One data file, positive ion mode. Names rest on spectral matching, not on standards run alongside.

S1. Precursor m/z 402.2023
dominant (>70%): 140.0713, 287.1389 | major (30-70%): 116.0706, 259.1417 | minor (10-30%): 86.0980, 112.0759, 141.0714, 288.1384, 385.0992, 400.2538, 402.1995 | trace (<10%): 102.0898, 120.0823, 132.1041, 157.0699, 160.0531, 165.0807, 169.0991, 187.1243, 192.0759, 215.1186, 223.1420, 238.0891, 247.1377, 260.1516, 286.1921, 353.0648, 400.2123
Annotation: Ion C21H28N3O5+, likely [M+H]+ of C21H27N3O5; structure open. Retention time: 207 s.
Chance of each structure for C21H27N3O5 [M+H]+: CC(=O)N1CCCC1C(=O)NC(Cc1ccccc1)C(=O)N1CCCC1C(=O)O (in silico) 0.23 | not listed 0.77
Annotated peaks: 402.1995 = C21H28N3O5+ (precursor) | 288.1384 = C20H18NO+ | 287.1389 = C16H19N2O3+ | 286.1921 = C17H24N3O+ | 215.1186 = C13H15N2O+ | 192.0759 = C9H10N3O2+ | 140.0713 = C7H10NO2+ | 116.0706 = C5H10NO2+ | 112.0759 = C6H10NO+

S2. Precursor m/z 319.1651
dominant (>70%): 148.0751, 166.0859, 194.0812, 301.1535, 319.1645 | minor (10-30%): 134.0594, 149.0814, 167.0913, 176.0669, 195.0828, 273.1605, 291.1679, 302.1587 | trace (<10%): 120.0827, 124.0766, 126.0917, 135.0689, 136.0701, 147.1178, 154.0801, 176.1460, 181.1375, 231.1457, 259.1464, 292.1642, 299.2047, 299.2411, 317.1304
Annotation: Ion C17H23N2O4+, likely [M+H]+ of C17H22N2O4; structure open. Retention time: 219 s.
Annotated peaks: 319.1645 = C17H23N2O4+ (precursor) | 301.1535 = C17H21N2O3+ (H2O lost) | 273.1605 = C16H21N2O2+ (CH2O2 lost) | 194.0812 = C10H12NO3+ | 166.0859 = C9H12NO2+ | 148.0751 = C9H10NO+ | 134.0594 = C8H8NO+ | 126.0917 = C7H12NO+ | 124.0766 = C7H10NO+

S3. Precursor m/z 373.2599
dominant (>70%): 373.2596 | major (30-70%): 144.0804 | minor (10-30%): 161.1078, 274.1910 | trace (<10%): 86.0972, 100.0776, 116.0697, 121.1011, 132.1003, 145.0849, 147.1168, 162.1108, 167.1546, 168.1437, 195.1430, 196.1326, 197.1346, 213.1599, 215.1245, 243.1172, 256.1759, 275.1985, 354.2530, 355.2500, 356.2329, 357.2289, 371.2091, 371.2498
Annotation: Ion C21H33N4O2+, likely [M+H]+ of C21H32N4O2; structure open. Likely class: Carboxylic acids and derivatives. Retention time: 223 s.
Annotated peaks: 373.2596 = C21H33N4O2+ (precursor) | 356.2329 = C21H30N3O2+ (NH3 lost) | 274.1910 = C16H24N3O+ (C5H9NO lost) | 213.1599 = C11H21N2O2+ | 196.1326 = C11H18NO2+ | 167.1546 = C10H19N2+ | 161.1078 = C10H13N2+ | 144.0804 = C10H10N+ | 86.0972 = C5H12N+

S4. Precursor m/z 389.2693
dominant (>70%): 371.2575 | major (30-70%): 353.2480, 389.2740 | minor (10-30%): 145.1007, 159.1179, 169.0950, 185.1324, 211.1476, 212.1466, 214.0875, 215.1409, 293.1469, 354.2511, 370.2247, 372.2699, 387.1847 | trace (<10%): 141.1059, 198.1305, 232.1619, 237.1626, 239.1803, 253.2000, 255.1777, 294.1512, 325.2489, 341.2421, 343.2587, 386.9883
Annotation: Ion formula C24H37O4+; adduct and structure open. Likely class: Steroids and steroid derivatives. Retention time: 226 s.
Chance of each structure: 3,12-Diketocholanic acid, CC(CCC(=O)O)C1CCC2C3CCC4CC(=O)CCC4(C)C3CC(=O)C12C as [M+H]+ 0.25 | 3,7-Diketocholanic acid, CC(CCC(=O)O)C1CCC2C3C(=O)CC4CC(=O)CCC4(C)C3CCC12C as [M+H]+ 0.04 | 3beta,7alpha,12alpha-Trihydroxychol-5-en-24-oic Acid, CC(CCC(=O)O)C1CCC2C3C(O)C=C4CC(O)CCC4(C)C3CC(O)C12C as [M+H-H2O]+ 0.03 | not listed 0.68
Annotated peaks: 371.2575 = C24H35O3+ (H2O lost) | 353.2480 = C24H33O2+ (2 H2O lost) | 239.1803 = C18H23+ | 211.1476 = C16H19+ | 185.1324 = C14H17+ | 145.1007 = C11H13+

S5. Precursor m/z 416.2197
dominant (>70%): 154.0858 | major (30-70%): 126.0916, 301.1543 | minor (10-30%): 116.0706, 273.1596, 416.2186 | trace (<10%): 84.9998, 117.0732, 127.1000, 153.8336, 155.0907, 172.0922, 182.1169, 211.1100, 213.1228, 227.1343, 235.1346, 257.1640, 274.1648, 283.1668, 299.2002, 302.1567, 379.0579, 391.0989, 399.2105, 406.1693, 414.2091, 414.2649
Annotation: Ion C22H30N3O5+, likely [M+H]+ of C22H29N3O5; structure open. Retention time: 226 s.
Annotated peaks: 416.2186 = C22H30N3O5+ (precursor) | 301.1543 = C17H21N2O3+ | 273.1596 = C16H21N2O2+ | 154.0858 = C8H12NO2+ | 126.0916 = C7H12NO+ | 116.0706 = C5H10NO2+

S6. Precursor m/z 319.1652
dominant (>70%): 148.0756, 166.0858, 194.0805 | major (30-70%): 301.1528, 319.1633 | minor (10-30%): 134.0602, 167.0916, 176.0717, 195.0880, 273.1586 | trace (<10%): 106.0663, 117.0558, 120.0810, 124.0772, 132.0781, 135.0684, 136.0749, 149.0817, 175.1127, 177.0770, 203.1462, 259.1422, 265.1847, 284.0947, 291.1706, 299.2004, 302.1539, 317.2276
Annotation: Ion C17H23N2O4+, likely [M+H]+ of C17H22N2O4; structure open. Retention time: 227 s.
Annotated peaks: 319.1633 = C17H23N2O4+ (precursor) | 291.1706 = C16H23N2O3+ (CO lost) | 273.1586 = C16H21N2O2+ (CH2O2 lost) | 195.0880 = C10H13NO3+• | 194.0805 = C10H12NO3+ | 166.0858 = C9H12NO2+ | 148.0756 = C9H10NO+ | 136.0749 = C8H10NO+ | 134.0602 = C8H8NO+ | 120.0810 = C8H10N+

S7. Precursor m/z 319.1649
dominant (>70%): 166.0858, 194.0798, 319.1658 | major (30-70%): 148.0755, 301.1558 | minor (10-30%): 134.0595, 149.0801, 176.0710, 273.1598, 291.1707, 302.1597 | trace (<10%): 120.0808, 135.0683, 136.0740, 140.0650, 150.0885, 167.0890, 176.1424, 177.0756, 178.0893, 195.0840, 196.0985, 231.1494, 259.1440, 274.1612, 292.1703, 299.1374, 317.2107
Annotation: Ion C17H23N2O4+, likely [M+H]+ of C17H22N2O4; structure open. Retention time: 228 s.
Annotated peaks: 319.1658 = C17H23N2O4+ (precursor) | 301.1558 = C17H21N2O3+ (H2O lost) | 291.1707 = C16H23N2O3+ (CO lost) | 273.1598 = C16H21N2O2+ (CH2O2 lost) | 259.1440 = C15H19N2O2+ (C2H4O2 lost) | 176.0710 = C10H10NO2+ | 166.0858 = C9H12NO2+ | 148.0755 = C9H10NO+ | 134.0595 = C8H8NO+ | 120.0808 = C8H10N+

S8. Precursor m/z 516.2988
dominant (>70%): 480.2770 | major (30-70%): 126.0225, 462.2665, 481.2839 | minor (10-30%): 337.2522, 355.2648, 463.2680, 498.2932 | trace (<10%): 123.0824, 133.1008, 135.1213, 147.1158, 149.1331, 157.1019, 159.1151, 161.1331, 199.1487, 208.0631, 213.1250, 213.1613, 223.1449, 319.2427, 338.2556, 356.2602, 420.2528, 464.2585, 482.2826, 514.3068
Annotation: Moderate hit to taurohyocholic acid, CC(CCC(=O)NCCS(=O)(=O)O)C1CCC2C3C(O)C(O)C4CC(O)CCC4(C)C3CCC12C; C26H45NO7S as [M+H]+. The formula is firmer than the structure. The spectrum does not separate it from Taurocholic acid (CC(CCC(O)=NCCS(=O)(=O)O)C1CCC2C3C(O)CC4CC(O)CCC4(C)C3CC(O)C12C). Retention time: 247 s.
Annotated peaks: 481.2839 = C26H43NO5S+• | 480.2770 = C26H42NO5S+ (2 H2O lost) | 462.2665 = C26H40NO4S+ (3 H2O lost) | 356.2602 = C20H38NO2S+ | 355.2648 = C21H39O2S+ | 337.2522 = C24H33O+ | 319.2427 = C24H31+ | 208.0631 = C7H14NO4S+ | 199.1487 = C15H19+ | 161.1331 = C12H17+ | 149.1331 = C11H17+ | 147.1158 = C11H15+ | 133.1008 = C10H13+ | 126.0225 = C2H8NO3S+

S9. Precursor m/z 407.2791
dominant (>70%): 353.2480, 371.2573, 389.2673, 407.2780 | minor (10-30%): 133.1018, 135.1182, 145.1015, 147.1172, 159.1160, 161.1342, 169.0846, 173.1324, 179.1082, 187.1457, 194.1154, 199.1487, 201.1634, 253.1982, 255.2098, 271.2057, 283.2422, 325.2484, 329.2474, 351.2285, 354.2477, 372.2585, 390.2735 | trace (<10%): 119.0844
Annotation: Ion formula C24H39O5+; adduct and structure open. Retention time: 250 s.
Annotated peaks: 407.2780 = C24H39O5+ (precursor) | 389.2673 = C24H37O4+ (H2O lost) | 371.2573 = C24H35O3+ (2 H2O lost) | 353.2480 = C24H33O2+ (3 H2O lost) | 329.2474 = C22H33O2+ (C2H6O3 lost) | 283.2422 = C21H31+ | 271.2057 = C19H27O+ | 255.2098 = C19H27+ | 201.1634 = C15H21+ | 199.1487 = C15H19+ | 173.1324 = C13H17+ | 159.1160 = C12H15+ | 147.1172 = C11H15+ | 145.1015 = C11H13+ | 133.1018 = C10H13+

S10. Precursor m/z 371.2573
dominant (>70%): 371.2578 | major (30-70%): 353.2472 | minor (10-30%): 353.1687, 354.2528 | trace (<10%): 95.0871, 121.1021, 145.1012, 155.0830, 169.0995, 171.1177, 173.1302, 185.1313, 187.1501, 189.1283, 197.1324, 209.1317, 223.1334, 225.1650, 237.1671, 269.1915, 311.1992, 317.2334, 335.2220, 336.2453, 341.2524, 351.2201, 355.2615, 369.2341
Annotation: Ion formula C24H35O3+; adduct and structure open. May be an in-source fragment. Retention time: 258 s.
Annotated peaks: 371.2578 = C24H35O3+ (precursor) | 353.2472 = C24H33O2+ (H2O lost) | 311.1992 = C21H27O2+ (C3H8O lost) | 223.1334 = C13H19O3+ | 209.1317 = C16H17+ | 197.1324 = C15H17+ | 171.1177 = C13H15+ | 145.1012 = C11H13+

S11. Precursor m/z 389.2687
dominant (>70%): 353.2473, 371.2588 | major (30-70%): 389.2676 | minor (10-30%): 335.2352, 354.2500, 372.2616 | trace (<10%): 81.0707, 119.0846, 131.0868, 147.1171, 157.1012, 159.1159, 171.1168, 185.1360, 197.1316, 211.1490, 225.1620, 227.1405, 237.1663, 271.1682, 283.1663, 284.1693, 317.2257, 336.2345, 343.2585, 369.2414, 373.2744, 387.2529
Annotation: Ion formula C24H37O4+; adduct and structure open. Likely class: Steroids and steroid derivatives. Retention time: 259 s.
Annotated peaks: 389.2676 = C24H37O4+ (precursor) | 371.2588 = C24H35O3+ (H2O lost) | 353.2473 = C24H33O2+ (2 H2O lost) | 335.2352 = C24H31O+ (3 H2O lost) | 317.2257 = C24H29+ (H8O4 lost) | 271.1682 = C18H23O2+ | 211.1490 = C16H19+ | 197.1316 = C15H17+ | 159.1159 = C12H15+ | 147.1171 = C11H15+ | 119.0846 = C9H11+ | 81.0707 = C6H9+

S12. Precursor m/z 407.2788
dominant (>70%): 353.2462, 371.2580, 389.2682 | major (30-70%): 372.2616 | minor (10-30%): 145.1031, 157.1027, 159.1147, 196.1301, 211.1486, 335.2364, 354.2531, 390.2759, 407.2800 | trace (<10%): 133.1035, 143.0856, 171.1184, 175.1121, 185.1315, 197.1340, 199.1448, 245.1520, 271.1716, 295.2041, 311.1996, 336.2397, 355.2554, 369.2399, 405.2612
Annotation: Ion formula C24H39O5+; adduct and structure open. Likely class: Steroids and steroid derivatives. Retention time: 261 s.
Annotated peaks: 407.2800 = C24H39O5+ (precursor) | 390.2759 = C24H38O4+• | 389.2682 = C24H37O4+ (H2O lost) | 371.2580 = C24H35O3+ (2 H2O lost) | 353.2462 = C24H33O2+ (3 H2O lost) | 335.2364 = C24H31O+ (H8O4 lost) | 311.1996 = C21H27O2+ (C3H12O3 lost) | 295.2041 = C21H27O+ | 211.1486 = C16H19+ | 185.1315 = C14H17+ | 175.1121 = C12H15O+ | 143.0856 = C11H11+

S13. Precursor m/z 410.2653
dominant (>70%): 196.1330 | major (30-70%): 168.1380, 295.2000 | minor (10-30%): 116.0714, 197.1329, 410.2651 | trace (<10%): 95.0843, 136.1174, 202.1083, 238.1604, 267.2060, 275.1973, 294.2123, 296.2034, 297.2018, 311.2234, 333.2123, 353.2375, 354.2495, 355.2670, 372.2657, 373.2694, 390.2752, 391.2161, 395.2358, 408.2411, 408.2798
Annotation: Ion C21H36N3O5+, likely [M+H]+ of C21H35N3O5; structure open. Likely class: Carboxylic acids and derivatives. Retention time: 265 s.
Annotated peaks: 410.2651 = C21H36N3O5+ (precursor) | 295.2000 = C16H27N2O3+ | 267.2060 = C15H27N2O2+ | 197.1329 = C15H17+ | 196.1330 = C11H18NO2+ | 168.1380 = C10H18NO+ | 116.0714 = C5H10NO2+

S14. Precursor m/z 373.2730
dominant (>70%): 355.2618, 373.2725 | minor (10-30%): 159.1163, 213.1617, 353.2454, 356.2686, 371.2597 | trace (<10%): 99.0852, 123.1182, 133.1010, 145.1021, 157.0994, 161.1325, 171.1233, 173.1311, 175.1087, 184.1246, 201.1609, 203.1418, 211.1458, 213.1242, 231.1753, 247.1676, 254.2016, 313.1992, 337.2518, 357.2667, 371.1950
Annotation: Ion formula C24H37O3+; adduct and structure open. Likely class: Steroids and steroid derivatives. Retention time: 270 s.
Annotated peaks: 373.2725 = C24H37O3+ (precursor) | 355.2618 = C24H35O2+ (H2O lost) | 337.2518 = C24H33O+ (2 H2O lost) | 231.1753 = C16H23O+ | 161.1325 = C12H17+ | 159.1163 = C12H15+ | 145.1021 = C11H13+

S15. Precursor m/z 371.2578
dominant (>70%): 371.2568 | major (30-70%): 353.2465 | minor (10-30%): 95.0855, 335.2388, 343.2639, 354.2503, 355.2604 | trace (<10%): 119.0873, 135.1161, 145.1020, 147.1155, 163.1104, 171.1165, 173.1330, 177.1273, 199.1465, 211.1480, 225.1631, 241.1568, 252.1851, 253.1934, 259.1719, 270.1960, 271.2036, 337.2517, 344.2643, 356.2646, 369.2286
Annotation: Ion formula C24H35O3+; adduct and structure open. Retention time: 273 s.
Annotated peaks: 371.2568 = C24H35O3+ (precursor) | 353.2465 = C24H33O2+ (H2O lost) | 343.2639 = C23H35O2+ (CO lost) | 225.1631 = C17H21+ | 211.1480 = C16H19+ | 177.1273 = C12H17O+ | 173.1330 = C13H17+ | 171.1165 = C13H15+ | 145.1020 = C11H13+ | 135.1161 = C10H15+ | 95.0855 = C7H11+

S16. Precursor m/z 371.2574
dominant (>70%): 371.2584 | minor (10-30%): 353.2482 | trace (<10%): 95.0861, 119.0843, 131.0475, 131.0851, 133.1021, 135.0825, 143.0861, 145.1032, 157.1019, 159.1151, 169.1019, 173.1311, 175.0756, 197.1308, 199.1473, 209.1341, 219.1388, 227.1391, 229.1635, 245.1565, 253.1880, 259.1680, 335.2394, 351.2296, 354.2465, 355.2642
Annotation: Ion formula C24H35O3+; adduct and structure open. Retention time: 278 s.
Annotated peaks: 371.2584 = C24H35O3+ (precursor) | 353.2482 = C24H33O2+ (H2O lost) | 259.1680 = C17H23O2+ | 219.1388 = C14H19O2+ | 199.1473 = C15H19+ | 175.0756 = C11H11O2+ | 169.1019 = C13H13+ | 157.1019 = C12H13+ | 143.0861 = C11H11+ | 133.1021 = C10H13+ | 131.0851 = C10H11+ | 95.0861 = C7H11+

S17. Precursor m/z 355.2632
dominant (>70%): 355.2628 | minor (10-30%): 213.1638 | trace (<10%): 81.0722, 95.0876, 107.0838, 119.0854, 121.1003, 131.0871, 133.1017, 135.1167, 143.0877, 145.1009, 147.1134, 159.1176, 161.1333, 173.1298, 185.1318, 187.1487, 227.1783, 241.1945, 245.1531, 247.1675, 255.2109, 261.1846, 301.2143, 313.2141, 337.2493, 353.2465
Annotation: Ion formula C24H35O2+; adduct and structure open. Likely class: Steroids and steroid derivatives. Retention time: 282 s.
Annotated peaks: 355.2628 = C24H35O2+ (precursor) | 261.1846 = C17H25O2+ (C7H10 lost) | 255.2109 = C19H27+ | 245.1531 = C16H21O2+ | 241.1945 = C18H25+ | 227.1783 = C17H23+ | 213.1638 = C16H21+ | 187.1487 = C14H19+ | 185.1318 = C14H17+ | 161.1333 = C12H17+ | 159.1176 = C12H15+ | 145.1009 = C11H13+ | 135.1167 = C10H15+ | 133.1017 = C10H13+ | 121.1003 = C9H13+ | 119.0854 = C9H11+

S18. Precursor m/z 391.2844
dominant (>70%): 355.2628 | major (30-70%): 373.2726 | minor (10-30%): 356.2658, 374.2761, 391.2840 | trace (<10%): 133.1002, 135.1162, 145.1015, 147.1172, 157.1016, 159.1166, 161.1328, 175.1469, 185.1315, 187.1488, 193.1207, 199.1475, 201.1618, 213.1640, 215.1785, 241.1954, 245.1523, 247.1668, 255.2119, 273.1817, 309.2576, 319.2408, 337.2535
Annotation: Ion formula C24H39O4+; adduct and structure open. Likely class: Steroids and steroid derivatives. Retention time: 285 s.
Annotated peaks: 373.2726 = C24H37O3+ (H2O lost) | 355.2628 = C24H35O2+ (2 H2O lost) | 337.2535 = C24H33O+ (3 H2O lost) | 319.2408 = C24H31+ (H8O4 lost) | 309.2576 = C23H33+ (CH6O4 lost) | 245.1523 = C16H21O2+ | 213.1640 = C16H21+ | 199.1475 = C15H19+ | 185.1315 = C14H17+ | 161.1328 = C12H17+ | 159.1166 = C12H15+ | 147.1172 = C11H15+ | 145.1015 = C11H13+ | 135.1162 = C10H15+

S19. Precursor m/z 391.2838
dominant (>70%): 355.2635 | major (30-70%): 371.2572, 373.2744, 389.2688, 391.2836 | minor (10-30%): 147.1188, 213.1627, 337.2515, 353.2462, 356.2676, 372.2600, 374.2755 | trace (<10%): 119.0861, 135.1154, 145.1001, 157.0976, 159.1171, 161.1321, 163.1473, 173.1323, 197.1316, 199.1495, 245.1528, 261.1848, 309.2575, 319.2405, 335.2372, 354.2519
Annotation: Ion formula C24H39O4+; adduct and structure open. Likely class: Steroids and steroid derivatives. Retention time: 290 s.
Annotated peaks: 391.2836 = C24H39O4+ (precursor) | 373.2744 = C24H37O3+ (H2O lost) | 355.2635 = C24H35O2+ (2 H2O lost) | 337.2515 = C24H33O+ (3 H2O lost) | 319.2405 = C24H31+ (H8O4 lost) | 309.2575 = C23H33+ (CH6O4 lost) | 261.1848 = C17H25O2+ | 245.1528 = C16H21O2+ | 213.1627 = C16H21+ | 197.1316 = C15H17+ | 173.1323 = C13H17+ | 163.1473 = C12H19+ | 161.1321 = C12H17+ | 159.1171 = C12H15+ | 145.1001 = C11H13+ | 119.0861 = C9H11+

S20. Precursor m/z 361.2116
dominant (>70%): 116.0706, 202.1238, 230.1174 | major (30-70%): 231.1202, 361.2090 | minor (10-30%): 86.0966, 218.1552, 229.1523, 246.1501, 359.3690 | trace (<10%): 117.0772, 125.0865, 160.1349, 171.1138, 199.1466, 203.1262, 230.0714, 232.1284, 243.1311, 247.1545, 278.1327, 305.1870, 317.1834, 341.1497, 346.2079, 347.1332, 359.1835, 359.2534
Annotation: Ion C20H29N2O4+, likely [M+H]+ of C20H28N2O4; structure open. Retention time: 295 s.
Annotated peaks: 361.2090 = C20H29N2O4+ (precursor) | 305.1870 = C17H25N2O3+ (C3H4O lost) | 230.1174 = C14H16NO2+ | 116.0706 = C5H10NO2+ | 86.0966 = C5H12N+

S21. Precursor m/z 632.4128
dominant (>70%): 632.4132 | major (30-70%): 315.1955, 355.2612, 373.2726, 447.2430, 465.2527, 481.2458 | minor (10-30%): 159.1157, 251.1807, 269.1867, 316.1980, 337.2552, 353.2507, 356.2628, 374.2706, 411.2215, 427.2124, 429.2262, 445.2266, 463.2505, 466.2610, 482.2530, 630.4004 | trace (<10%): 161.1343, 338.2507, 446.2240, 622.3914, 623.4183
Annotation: Unassigned. Retention time: 312 s.

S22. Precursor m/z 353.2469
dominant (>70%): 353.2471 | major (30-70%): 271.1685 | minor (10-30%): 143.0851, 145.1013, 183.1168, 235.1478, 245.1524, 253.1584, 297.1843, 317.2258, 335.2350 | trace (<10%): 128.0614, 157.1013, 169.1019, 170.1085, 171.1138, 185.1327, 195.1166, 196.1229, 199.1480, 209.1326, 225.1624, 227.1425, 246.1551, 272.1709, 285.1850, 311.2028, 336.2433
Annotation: Ion formula C24H33O2+; adduct and structure open. Likely class: Steroids and steroid derivatives. Retention time: 312 s.
Annotated peaks: 353.2471 = C24H33O2+ (precursor) | 336.2433 = C24H32O+• | 317.2258 = C24H29+ (2 H2O lost) | 297.1843 = C20H25O2+ (C4H8 lost) | 285.1850 = C19H25O2+ (C5H8 lost) | 271.1685 = C18H23O2+ (C6H10 lost) | 253.1584 = C18H21O+ | 245.1524 = C16H21O2+ | 235.1478 = C18H19+ | 227.1425 = C16H19O+ | 209.1326 = C16H17+ | 199.1480 = C15H19+ | 195.1166 = C15H15+ | 185.1327 = C14H17+ | 183.1168 = C14H15+ | 170.1085 = C13H14+• | 169.1019 = C13H13+ | 157.1013 = C12H13+ | 145.1013 = C11H13+ | 143.0851 = C11H11+ | 128.0614 = C10H8+•

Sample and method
Organism or sample type: Mus musculus
Mass spectrometer: maXis
Sample metadata: extract: ethanol-water (9:1); material: feces; time: 6 months; strain: C57Bl/6; method: reverse phase C18, ESI positive, maXis Impact HD; genotype: Iga knockout; health: NASH, obesity, no IgA; treatment: high-fat diet; antibiotics: none
Dataset: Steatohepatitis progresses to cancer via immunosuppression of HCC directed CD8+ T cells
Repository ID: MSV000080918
